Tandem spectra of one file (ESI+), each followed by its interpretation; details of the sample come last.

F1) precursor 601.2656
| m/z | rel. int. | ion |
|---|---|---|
| 304.1387 | 32 |  |
| 303.1356 | 159 | C16H19N2O4+ |
| 301.1518 | 34 |  |
| 300.1431 | 212 |  |
| 299.1395 | 999 | C17H19N2O3+ |
| 286.1277 | 27 |  |
| 285.1227 | 99 | C16H17N2O3+ |
| 284.1149 | 33 |  |
| 271.1439 | 119 | C16H19N2O2+ |
| 257.1259 | 24 |  |
| 243.1137 | 80 | C14H15N2O2+ |
| 240.1244 | 28 |  |
| 226.1064 | 26 |  |
| 225.1019 | 72 | C14H13N2O+ |
| 212.1324 | 40 |  |
| 211.1236 | 46 | C14H15N2+ |
| 198.1092 | 25 |  |
| 197.1068 | 25 |  |
Interpretation: Ion formula C33H37N4O7+; adduct and structure open. Class: Tetrapyrroles and derivatives. tR 354 s.

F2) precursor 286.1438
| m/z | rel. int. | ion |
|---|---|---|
| 286.1449 | 999 | C17H20NO3+ (precursor) |
| 267.1320 | 12 |  |
| 202.0551 | 71 |  |
| 201.0553 | 962 | C12H9O3+ (loss of C5H11N) |
| 185.0965 | 22 |  |
| 173.0615 | 52 |  |
| 172.0478 | 25 |  |
| 171.0452 | 143 | C11H7O2+ |
| 159.0461 | 27 |  |
| 151.0986 | 17 |  |
| 144.0538 | 15 |  |
| 143.0488 | 102 | C10H7O+ |
| 136.0478 | 22 |  |
| 135.0437 | 296 | C8H7O2+ |
| 115.0542 | 161 | C9H7+ |
| 112.0781 | 36 |  |
| 107.0495 | 12 |  |
| 86.0972 | 29 | C5H12N+ |
Interpretation: Piperine, C17H19NO3, [M+H]+, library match (level 2). SMILES O=C(C=CC=Cc1ccc2c(c1)OCO2)N1CCCCC1. Compound class: Alkaloids and derivatives. tR 389 s.

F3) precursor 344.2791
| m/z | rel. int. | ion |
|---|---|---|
| 344.2802 | 999 | C19H38NO4+ (precursor) |
| 332.1962 | 12 |  |
| 325.2606 | 12 |  |
| 325.2038 | 10 |  |
| 315.1917 | 12 |  |
| 286.2040 | 15 |  |
| 285.2051 | 85 | C16H29O4+ (loss of C3H9N) |
| 253.2065 | 10 |  |
| 219.0987 | 11 |  |
| 183.1831 | 12 |  |
| 183.1651 | 10 |  |
| 169.1277 | 15 |  |
| 144.0793 | 10 |  |
| 112.0795 | 11 |  |
| 108.0565 | 12 |  |
| 95.0852 | 13 | C7H11+ |
| 87.0336 | 13 |  |
| 85.0283 | 299 | C4H5O2+ |
Interpretation: Ion formula C19H38NO4+; adduct and structure open. Class: Fatty Acyls. tR 390 s.

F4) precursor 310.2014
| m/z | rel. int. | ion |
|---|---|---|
| 310.2015 | 999 | C17H28NO4+ (precursor) |
| 308.2108 | 63 |  |
| 300.1348 | 63 |  |
| 271.1628 | 49 |  |
| 270.1770 | 52 |  |
| 253.1451 | 95 |  |
| 251.1261 | 72 |  |
| 249.1607 | 57 |  |
| 246.0394 | 64 |  |
| 227.0790 | 56 |  |
| 214.1476 | 54 |  |
| 158.9943 | 55 |  |
| 149.0966 | 77 | C10H13O+ |
| 121.0988 | 145 |  |
| 102.9741 | 59 |  |
| 86.0342 | 49 |  |
| 85.0281 | 604 | C4H5O2+ |
| 81.0689 | 80 |  |
Interpretation: Ion formula C17H28NO4+; adduct and structure open. Class: Fatty Acyls. tR 270 s.

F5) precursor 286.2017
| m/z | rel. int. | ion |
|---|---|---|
| 286.2014 | 999 | C15H28NO4+ (precursor) |
| 265.0764 | 5 |  |
| 228.1334 | 17 |  |
| 227.1284 | 151 | C12H19O4+ (loss of C3H9N) |
| 144.1028 | 16 | C7H14NO2+ |
| 126.0982 | 5 |  |
| 125.0973 | 16 |  |
| 98.1022 | 5 |  |
| 97.1022 | 20 | C7H13+ |
| 87.0334 | 6 |  |
| 86.0317 | 20 |  |
| 85.0284 | 341 | C4H5O2+ |
| 83.0869 | 6 |  |
Interpretation: Ion formula C15H28NO4+; adduct and structure open. Class: Fatty Acyls. tR 229 s.

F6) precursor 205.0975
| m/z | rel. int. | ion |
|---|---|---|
| 205.0992 | 71 | C11H13N2O2+ (precursor) |
| 189.0742 | 147 |  |
| 188.0702 | 999 | C11H10NO2+ (loss of NH3) |
| 170.0600 | 109 | C11H8NO+ (loss of H2O + NH3) |
| 160.0935 | 32 |  |
| 159.0919 | 129 | C10H11N2+ (loss of CH2O2) |
| 147.0643 | 91 |  |
| 146.0602 | 447 | C9H8NO+ (loss of C2H5NO) |
| 145.0157 | 17 |  |
| 144.0815 | 93 | C10H10N+ (loss of CH3NO2) |
| 143.0721 | 41 |  |
| 132.0803 | 75 | C9H10N+ (loss of C2H3NO2) |
| 119.0667 | 17 |  |
| 118.0654 | 215 | C8H8N+ (loss of C3H5NO2) |
| 117.0577 | 24 |  |
| 116.0555 | 19 |  |
| 115.0580 | 22 |  |
| 84.9617 | 24 |  |
Interpretation: Putatively Tryptophan (C11H12N2O2, [M+H]+): c1ccc2c(CC(N)C(=O)O)c[nH]c2c1 Alternative with the same formula: O=C(O)CNCc1c[nH]c2ccccc12. tR 70 s.

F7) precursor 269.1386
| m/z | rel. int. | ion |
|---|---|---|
| 252.1319 | 55 |  |
| 251.1286 | 370 | C14H19O4+ (loss of H2O) |
| 223.1342 | 13 |  |
| 211.1170 | 11 |  |
| 210.1213 | 135 |  |
| 209.1176 | 999 | C12H17O3+ (loss of C2H4O2) |
| 153.0546 | 106 | C8H9O3+ |
| 139.0396 | 66 | C7H7O3+ |
| 135.0429 | 36 |  |
| 121.0296 | 18 |  |
Interpretation: Ion formula C14H21O5+; adduct and structure open. tR 380 s.

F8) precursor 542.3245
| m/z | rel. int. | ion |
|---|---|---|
| 542.3256 | 999 | C28H49NO7P+ (precursor) |
| 540.3077 | 23 |  |
| 525.3189 | 17 |  |
| 524.3131 | 53 | C28H47NO6P+ (loss of H2O) |
| 481.2368 | 8 |  |
| 258.1106 | 11 |  |
| 185.0772 | 34 |  |
| 184.0736 | 633 | C5H15NO4P+ |
| 166.0640 | 13 |  |
| 125.0001 | 75 | C2H6O4P+ |
| 105.1096 | 19 |  |
| 104.1071 | 309 | C5H14NO+ |
| 86.0964 | 40 | C5H12N+ |
Interpretation: Fragments are those of a lysophosphatidylcholine. Mass fits LPC 20:5, C28H48NO7P, as [M+H]+. tR 431 s.

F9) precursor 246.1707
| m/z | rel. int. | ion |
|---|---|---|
| 246.1701 | 999 | C12H24NO4+ (precursor) |
| 221.0427 | 46 |  |
| 211.1666 | 39 |  |
| 207.0159 | 39 |  |
| 204.9754 | 44 |  |
| 202.1336 | 41 |  |
| 187.0963 | 137 | C9H15O4+ (loss of C3H9N) |
| 169.0889 | 85 |  |
| 162.0075 | 42 |  |
| 155.1137 | 39 |  |
| 146.0622 | 40 |  |
| 144.9911 | 45 |  |
| 128.9545 | 40 |  |
| 113.0599 | 37 | C6H9O2+ |
| 86.0971 | 138 | C5H12N+ |
| 86.0330 | 51 |  |
| 85.0282 | 568 | C4H5O2+ |
| 84.0847 | 41 |  |
Interpretation: Ion formula C12H24NO4+; adduct and structure open. tR 147 s.

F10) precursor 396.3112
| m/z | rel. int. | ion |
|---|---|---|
| 396.3120 | 999 | C23H42NO4+ (precursor) |
| 377.3083 | 16 |  |
| 323.1862 | 17 |  |
| 235.2189 | 22 |  |
| 217.1965 | 23 |  |
| 193.1308 | 17 |  |
| 189.0045 | 16 |  |
| 181.0861 | 25 | C10H13O3+ |
| 180.9534 | 17 |  |
| 144.1017 | 29 | C7H14NO2+ |
| 126.1009 | 17 |  |
| 113.0626 | 21 |  |
| 105.0676 | 18 |  |
| 104.1165 | 20 |  |
| 85.0655 | 17 | C5H9O+ |
| 85.0281 | 280 | C4H5O2+ |
| 81.9575 | 19 |  |
| 81.0684 | 21 |  |
Interpretation: Fragments are those of a acylcarnitine. Mass fits CAR 16:2, C23H41NO4, as [M+H]+. tR 429 s.

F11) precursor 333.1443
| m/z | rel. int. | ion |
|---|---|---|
| 333.1453 | 999 | C17H21N2O5+ (precursor) |
| 315.1335 | 189 | C17H19N2O4+ (loss of H2O) |
| 285.0871 | 37 | C15H13N2O4+ (loss of C2H8O) |
| 233.1259 | 41 |  |
| 232.1201 | 45 | C13H16N2O2+• |
| 231.1100 | 85 |  |
| 216.1013 | 145 | C13H14NO2+ |
| 215.1183 | 82 | C13H15N2O+ |
| 198.0772 | 59 | C9H12NO4+ |
| 192.0824 | 56 |  |
| 191.0824 | 276 | C10H11N2O2+ |
| 190.0854 | 62 |  |
| 188.0696 | 36 |  |
| 174.0942 | 60 |  |
| 162.0916 | 86 | C10H12NO+ |
| 148.0764 | 58 | C9H10NO+ |
| 145.0854 | 38 | C7H13O3+ |
| 136.0755 | 68 | C8H10NO+ |
Interpretation: C17H21N2O5+; most likely C17H20N2O5 as [M+H]+. No structure assigned. tR 235 s.

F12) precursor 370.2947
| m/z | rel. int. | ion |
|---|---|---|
| 370.2953 | 999 | C21H40NO4+ (precursor) |
| 317.1842 | 19 |  |
| 311.2245 | 67 |  |
| 300.0235 | 19 |  |
| 231.0829 | 19 |  |
| 227.0834 | 18 |  |
| 209.1875 | 27 |  |
| 205.2637 | 20 |  |
| 192.1821 | 22 |  |
| 191.1783 | 20 |  |
| 154.1242 | 25 |  |
| 144.1036 | 59 |  |
| 123.1222 | 35 |  |
| 97.0662 | 23 |  |
| 95.0841 | 18 |  |
| 86.0328 | 20 |  |
| 85.0285 | 282 | C4H5O2+ |
| 81.0726 | 19 |  |
Interpretation: Ion formula C21H40NO4+; adduct and structure open. tR 411 s.

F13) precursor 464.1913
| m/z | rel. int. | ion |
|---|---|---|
| 464.1923 | 399 | C23H30NO9+ (precursor) |
| 461.2068 | 47 |  |
| 425.1610 | 33 |  |
| 340.9850 | 37 |  |
| 323.0724 | 35 |  |
| 289.1630 | 154 |  |
| 288.1594 | 999 | C17H22NO3+ |
| 234.0543 | 36 |  |
| 213.0120 | 36 |  |
| 204.0710 | 32 |  |
| 203.0710 | 642 | C12H11O3+ |
| 203.0390 | 42 |  |
| 190.0695 | 33 |  |
| 175.0769 | 68 |  |
| 161.1329 | 34 |  |
| 160.0533 | 41 |  |
| 137.0594 | 125 | C8H9O2+ |
| 131.0456 | 35 |  |
Interpretation: C23H30NO9+; most likely C23H29NO9 as [M+H]+. No structure assigned. Class: Organooxygen compounds. tR 258 s.
Chance of each structure for C23H29NO9 [M+H]+: COc1cc(C=CC=CC(=O)N2CCCCC2)ccc1OC1OC(C(=O)O)C(O)C(O)C1O (in silico), p=0.21 | COc1ccc(C=CC=CC(=O)N2CCCCC2)cc1OC1OC(C(=O)O)C(O)C(O)C1O (in silico), p=0.03 | not listed, p=0.76

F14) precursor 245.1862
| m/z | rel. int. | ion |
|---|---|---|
| 224.1434 | 47 |  |
| 209.0694 | 49 |  |
| 199.1805 | 78 | C11H23N2O+ (loss of CH2O2) |
| 199.0273 | 60 |  |
| 194.9970 | 56 |  |
| 188.0614 | 59 |  |
| 184.0065 | 45 |  |
| 182.0249 | 64 |  |
| 181.0139 | 109 |  |
| 180.0290 | 60 |  |
| 172.1055 | 45 |  |
| 167.0238 | 54 |  |
| 161.0021 | 47 |  |
| 151.0326 | 46 |  |
| 106.0868 | 57 | C4H12NO2+ |
| 90.9472 | 54 |  |
| 86.0972 | 999 | C5H12N+ |
| 85.0300 | 45 |  |
Interpretation: C12H25N2O3+; most likely C12H24N2O3 as [M+H]+. No structure assigned. Class: Carboxylic acids and derivatives. tR 158 s.
Chance of each structure for C12H24N2O3 [M+H]+: Leucylleucine, CC(C)CC(N)C(=O)NC(CC(C)C)C(=O)O, p=0.10 | H-Leu-Ile-OH, CCC(C)C(NC(=O)C(N)CC(C)C)C(=O)O, p=0.08 | H-Ile-Leu-OH, CCC(C)C(N)C(=O)NC(CC(C)C)C(=O)O, p=0.03 | not listed, p=0.79

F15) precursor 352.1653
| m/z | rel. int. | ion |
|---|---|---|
| 352.1680 | 696 | C20H22N3O3+ (precursor) |
| 331.2182 | 25 |  |
| 306.1548 | 63 |  |
| 235.0505 | 27 |  |
| 206.1015 | 63 |  |
| 205.0981 | 500 | C11H13N2O2+ |
| 198.2403 | 25 |  |
| 189.0717 | 60 |  |
| 188.0713 | 635 | C11H10NO2+ |
| 186.9905 | 29 |  |
| 170.0558 | 27 |  |
| 159.0904 | 78 |  |
| 146.0595 | 75 | C9H8NO+ |
| 130.0647 | 97 | C9H8N+ |
| 121.0835 | 89 |  |
| 120.0811 | 999 | C8H10N+ |
| 119.9171 | 26 |  |
| 110.0697 | 24 |  |
Interpretation: Formula C20H21N3O3, ion [M+H]+. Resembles H-phe-trp-oh (c1ccc2c(CC(NC(=O)C(N)Cc3ccccc3)C(=O)O)c[nH]c2c1) but not peak for peak; possibly an isomer. Class: Organic acids and derivatives > Carboxylic acids and derivatives. tR 199 s.

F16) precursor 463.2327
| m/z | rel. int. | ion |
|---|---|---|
| 463.2342 | 358 | C25H35O8+ (precursor) |
| 445.2241 | 36 |  |
| 367.1404 | 93 | C18H23O8+ (loss of C7H12) |
| 288.2038 | 164 |  |
| 287.2010 | 999 | C19H27O2+ |
| 285.1852 | 49 | C19H25O2+ |
| 245.1561 | 70 |  |
| 217.1229 | 163 | C14H17O2+ |
| 206.1253 | 47 |  |
| 205.1234 | 376 | C13H17O2+ |
| 192.1102 | 79 |  |
| 191.1076 | 416 | C12H15O2+ |
| 184.0731 | 38 |  |
| 163.0740 | 44 |  |
| 159.0293 | 111 | C6H7O5+ |
| 149.0605 | 61 | C9H9O2+ |
| 141.0187 | 243 | C6H5O4+ |
| 85.0284 | 36 |  |
Interpretation: Ion formula C25H35O8+; adduct and structure open. tR 381 s.

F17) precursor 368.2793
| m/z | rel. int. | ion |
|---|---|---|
| 368.2810 | 999 | C21H38NO4+ (precursor) |
| 335.0966 | 45 |  |
| 322.2249 | 46 |  |
| 316.2101 | 49 |  |
| 309.2088 | 84 |  |
| 238.1724 | 65 | C18H22+• |
| 220.0803 | 62 |  |
| 191.1433 | 89 | C13H19O+ |
| 189.1649 | 51 | C14H21+ |
| 165.1635 | 46 | C12H21+ |
| 145.1055 | 60 |  |
| 144.1027 | 57 | C7H14NO2+ |
| 139.0411 | 53 |  |
| 123.0289 | 49 |  |
| 111.1107 | 51 |  |
| 109.1058 | 46 |  |
| 86.0320 | 76 |  |
| 85.0285 | 338 | C4H5O2+ |
Interpretation: Fragments are those of a acylcarnitine. Mass fits CAR 14:2, C21H37NO4, as [M+H]+. tR 387 s.

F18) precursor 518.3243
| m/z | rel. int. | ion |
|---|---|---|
| 518.3243 | 959 | C26H49NO7P+ (precursor) |
| 516.3071 | 39 |  |
| 501.3194 | 25 |  |
| 500.3169 | 59 |  |
| 335.2544 | 12 |  |
| 311.2635 | 13 |  |
| 258.1090 | 19 |  |
| 185.0783 | 50 |  |
| 184.0734 | 999 | C5H15NO4P+ |
| 166.0645 | 18 |  |
| 146.9825 | 20 |  |
| 124.9995 | 120 | C2H6O4P+ |
| 105.1106 | 21 |  |
| 104.1070 | 353 | C5H14NO+ |
| 87.0997 | 10 |  |
| 86.0967 | 67 | C5H12N+ |
Interpretation: LPC 18:3, C26H48NO7P, [M+H]+; lysophosphatidylcholine by its class-specific fragments. tR 427 s.

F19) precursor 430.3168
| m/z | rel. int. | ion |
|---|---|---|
| 430.3205 | 999 | C23H44NO6+ (precursor) |
| 379.2034 | 59 |  |
| 371.2546 | 77 |  |
| 321.9617 | 77 |  |
| 311.0798 | 67 |  |
| 291.0753 | 64 |  |
| 281.9741 | 75 |  |
| 275.1368 | 64 |  |
| 274.1724 | 57 |  |
| 243.0911 | 56 |  |
| 227.0607 | 102 |  |
| 223.2044 | 67 |  |
| 169.1046 | 56 |  |
| 155.0852 | 98 | C12H11+ |
| 136.1189 | 74 |  |
| 110.9755 | 75 |  |
| 85.0271 | 152 |  |
| 83.0234 | 57 |  |
Interpretation: Level 3: CAR 16:1;O2 | C23H43NO6 | [M+H]+. tR 358 s.

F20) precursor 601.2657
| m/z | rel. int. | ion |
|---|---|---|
| 601.2679 | 999 | C33H37N4O7+ (precursor) |
| 411.1555 | 76 | C22H23N2O6+ |
| 302.1563 | 65 |  |
| 301.1527 | 256 | C14H23NO6+• |
| 301.1188 | 333 | C16H17N2O4+ |
| 300.1468 | 105 | C17H20N2O3+• |
| 299.1400 | 65 | C17H19N2O3+ |
| 286.1265 | 40 |  |
| 285.1239 | 209 | C16H17N2O3+ |
| 267.1147 | 43 |  |
| 257.1256 | 35 | C10H17N4O4+ |
| 256.1174 | 59 |  |
| 255.1132 | 382 | C15H15N2O2+ |
| 239.1169 | 39 |  |
| 227.1170 | 102 |  |
| 225.1010 | 96 |  |
| 224.1082 | 65 | C15H14NO+ |
| 191.1213 | 36 |  |
Interpretation: C33H37N4O7+; most likely C33H36N4O7 as [M+H]+. No structure assigned. Class: Tetrapyrroles and derivatives. tR 237 s.

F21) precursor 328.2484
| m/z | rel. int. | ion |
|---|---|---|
| 328.2476 | 999 | C18H34NO4+ (precursor) |
| 325.7557 | 23 |  |
| 313.2193 | 23 |  |
| 311.0683 | 23 |  |
| 297.1385 | 29 |  |
| 269.1747 | 147 | C15H25O4+ (loss of C3H9N) |
| 256.0959 | 28 |  |
| 254.1207 | 21 |  |
| 251.1951 | 27 |  |
| 235.0849 | 26 |  |
| 228.1219 | 33 |  |
| 167.1434 | 41 | C11H19O+ |
| 145.0502 | 29 | C6H9O4+ |
| 99.0462 | 37 |  |
| 85.0287 | 380 | C4H5O2+ |
| 84.0896 | 21 |  |
| 83.0856 | 29 | C6H11+ |
| 81.0646 | 22 |  |
Interpretation: Ion formula C18H34NO4+; adduct and structure open. Class: Fatty Acyls. tR 331 s.

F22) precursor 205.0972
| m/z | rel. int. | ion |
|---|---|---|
| 205.0971 | 101 | C11H13N2O2+ (precursor) |
| 194.9944 | 14 |  |
| 189.0751 | 128 |  |
| 188.0715 | 999 | C11H10NO2+ (loss of NH3) |
| 181.0419 | 10 |  |
| 170.0577 | 15 |  |
| 160.0931 | 11 |  |
| 159.0927 | 43 | C10H11N2+ (loss of CH2O2) |
| 147.0604 | 17 |  |
| 146.0601 | 236 | C9H8NO+ (loss of C2H5NO) |
| 144.0804 | 65 | C10H10N+ (loss of CH3NO2) |
| 143.0725 | 31 |  |
| 132.0812 | 34 | C9H10N+ (loss of C2H3NO2) |
| 130.0651 | 29 |  |
| 118.0633 | 85 |  |
| 117.0586 | 15 |  |
| 115.0545 | 13 |  |
| 84.9616 | 17 |  |
Interpretation: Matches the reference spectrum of Tryptophan. Formula C11H12N2O2, ion [M+H]+, structure NC(Cc1c[nH]c2ccccc12)C(=O)O. The spectrum does not separate it from O=C(O)CNCc1c[nH]c2ccccc12. tR 41 s.

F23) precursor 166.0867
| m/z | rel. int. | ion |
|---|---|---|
| 166.0876 | 168 | C9H12NO2+ (precursor) |
| 156.9495 | 32 |  |
| 149.0543 | 47 |  |
| 142.0341 | 38 |  |
| 139.0889 | 36 |  |
| 131.0513 | 23 |  |
| 129.1637 | 24 |  |
| 125.9861 | 53 |  |
| 123.0425 | 21 |  |
| 122.0614 | 31 |  |
| 121.0831 | 33 |  |
| 120.1052 | 36 |  |
| 120.0813 | 999 | C8H10N+ (loss of CH2O2) |
| 113.0582 | 30 |  |
| 106.0216 | 34 |  |
| 101.0238 | 38 |  |
| 95.0883 | 32 |  |
| 84.9613 | 30 |  |
Interpretation: Ion formula C9H12NO2+; adduct and structure open. tR 97 s.
Chance of each structure: Cinnamic acid, O=C(O)C=Cc1ccccc1 as [M+NH4]+, p=0.30 | Phenylalanine, NC(Cc1ccccc1)C(=O)O as [M+H]+, p=0.04 | not listed, p=0.66

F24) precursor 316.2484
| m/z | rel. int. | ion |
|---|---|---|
| 316.2486 | 999 | C17H34NO4+ (precursor) |
| 300.1316 | 15 |  |
| 299.1356 | 18 |  |
| 297.1931 | 19 |  |
| 258.1821 | 18 |  |
| 257.1844 | 45 |  |
| 243.2078 | 22 |  |
| 179.1070 | 18 |  |
| 155.1445 | 41 |  |
| 148.1212 | 16 |  |
| 144.9575 | 20 |  |
| 144.1058 | 30 |  |
| 126.0961 | 18 |  |
| 86.0306 | 44 |  |
| 85.0640 | 20 |  |
| 85.0288 | 753 | C4H5O2+ |
| 85.0023 | 17 |  |
| 77.0061 | 37 |  |
Interpretation: Ion formula C17H34NO4+; adduct and structure open. Class: Fatty Acyls. tR 330 s.

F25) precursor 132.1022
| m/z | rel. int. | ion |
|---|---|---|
| 132.1026 | 375 | C6H14NO2+ (precursor) |
| 90.0557 | 39 |  |
| 87.0996 | 19 |  |
| 86.0965 | 999 | C5H12N+ (loss of CH2O2) |
| 85.0840 | 10 |  |
Interpretation: C6H14NO2+; most likely C6H13NO2 as [M+H]+. No structure assigned. tR 20 s.
Chance of each structure for C6H13NO2 [M+H]+: 2-(propylamino)propanoic acid, CCCNC(C)C(=O)O, p=0.10 | Leucine, CC(C)CC(N)C(=O)O, p=0.09 | not listed, p=0.81

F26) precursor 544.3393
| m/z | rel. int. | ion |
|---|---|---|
| 544.3417 | 184 | C28H51NO7P+ (precursor) |
| 542.3239 | 178 |  |
| 540.2560 | 25 |  |
| 526.3423 | 29 |  |
| 526.3231 | 26 |  |
| 520.6954 | 25 |  |
| 336.1470 | 26 |  |
| 259.1168 | 27 |  |
| 185.0755 | 89 |  |
| 185.0445 | 23 |  |
| 185.0108 | 23 |  |
| 184.0749 | 999 |  |
| 151.0748 | 36 |  |
| 148.9828 | 27 |  |
| 126.0194 | 24 |  |
| 124.9992 | 146 | C2H6O4P+ |
| 104.1059 | 81 |  |
| 86.0942 | 39 |  |
Interpretation: Level 3: LPC 20:4 | C28H50NO7P | [M+H]+. tR 441 s.

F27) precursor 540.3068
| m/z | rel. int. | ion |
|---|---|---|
| 540.3038 | 752 | C26H48NNaO7P+ (precursor) |
| 538.2917 | 89 |  |
| 537.7952 | 179 |  |
| 537.2924 | 97 |  |
| 525.3196 | 51 |  |
| 524.3118 | 51 |  |
| 482.2349 | 77 |  |
| 481.2283 | 266 |  |
| 437.1975 | 39 |  |
| 336.2594 | 33 |  |
| 335.2654 | 39 |  |
| 184.0736 | 999 |  |
| 184.0044 | 30 |  |
| 146.9813 | 122 | C2H5NaO4P+ |
| 125.0003 | 113 |  |
| 105.1106 | 73 |  |
| 104.1079 | 947 | C5H14NO+ |
| 86.0964 | 149 | C5H12N+ |
Interpretation: Ion formula C26H48NNaO7P+; adduct and structure open. Class: Glycerophospholipids. Another ion of the same compound would help confirm this. tR 428 s.

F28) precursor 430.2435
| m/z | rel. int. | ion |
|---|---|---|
| 430.2451 | 999 | C21H36NO8+ (precursor) |
| 379.1446 | 8 |  |
| 299.1401 | 8 |  |
| 298.2090 | 16 |  |
| 255.1535 | 8 |  |
| 242.1425 | 14 |  |
| 217.1267 | 50 |  |
| 216.1234 | 487 | C10H18NO4+ |
| 176.0914 | 40 | C7H14NO4+ |
| 160.0695 | 7 |  |
| 159.0658 | 67 | C7H11O4+ |
| 124.1201 | 12 |  |
| 123.1175 | 97 | C9H15+ |
| 115.0399 | 30 | C5H7O3+ |
| 102.0913 | 28 | C5H12NO+ |
| 95.0847 | 7 |  |
| 84.0806 | 14 |  |
| 81.0709 | 18 |  |
Interpretation: C21H36NO8+; most likely C21H35NO8 as [M+H]+. No structure assigned. Class: Carboxylic acids and derivatives. tR 207 s.
Chance of each structure for C21H35NO8 [M+H]+: COC(=O)CCC(=O)OCCN1C(C)(C)CC(OC(=O)CCC(=O)OC)CC1(C)C, p=0.54 | not listed, p=0.46

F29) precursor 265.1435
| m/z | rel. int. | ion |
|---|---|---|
| 247.1312 | 205 |  |
| 246.1302 | 48 |  |
| 244.1039 | 63 |  |
| 242.0860 | 48 |  |
| 234.1234 | 38 |  |
| 214.0935 | 53 |  |
| 203.1168 | 77 |  |
| 195.0670 | 38 |  |
| 163.0734 | 39 |  |
| 152.0789 | 124 |  |
| 151.0765 | 999 | C9H11O2+ |
| 146.0654 | 51 |  |
| 129.0579 | 39 |  |
| 124.0825 | 40 |  |
| 123.0790 | 44 |  |
| 117.0623 | 45 |  |
| 102.0922 | 51 |  |
| 99.0445 | 37 |  |
Interpretation: C15H21O4+; most likely C15H20O4 as [M+H]+. No structure assigned. tR 300 s.
Chance of each structure for C15H20O4 [M+H]+: Gamma-CEHC, Cc1c(O)cc2c(c1C)OC(C)(CCC(=O)O)CC2, p=0.30 | Cc1cc(O)c(C)c2c1OC(C)(CCC(=O)O)CC2, p=0.30 | not listed, p=0.40

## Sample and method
Species: Homo sapiens
Mass spectrometer: maXis 4G
Study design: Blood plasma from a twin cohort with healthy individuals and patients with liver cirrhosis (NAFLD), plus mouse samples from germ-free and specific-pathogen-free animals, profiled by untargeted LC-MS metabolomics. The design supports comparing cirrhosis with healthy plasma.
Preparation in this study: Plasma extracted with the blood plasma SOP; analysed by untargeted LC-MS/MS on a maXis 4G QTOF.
Material: blood plasma
Clinical group: healthy
Dataset: Nobel twin study blood plasma
Tags: blood, serum, twins, NAFLD, Cirrhosis
Accession: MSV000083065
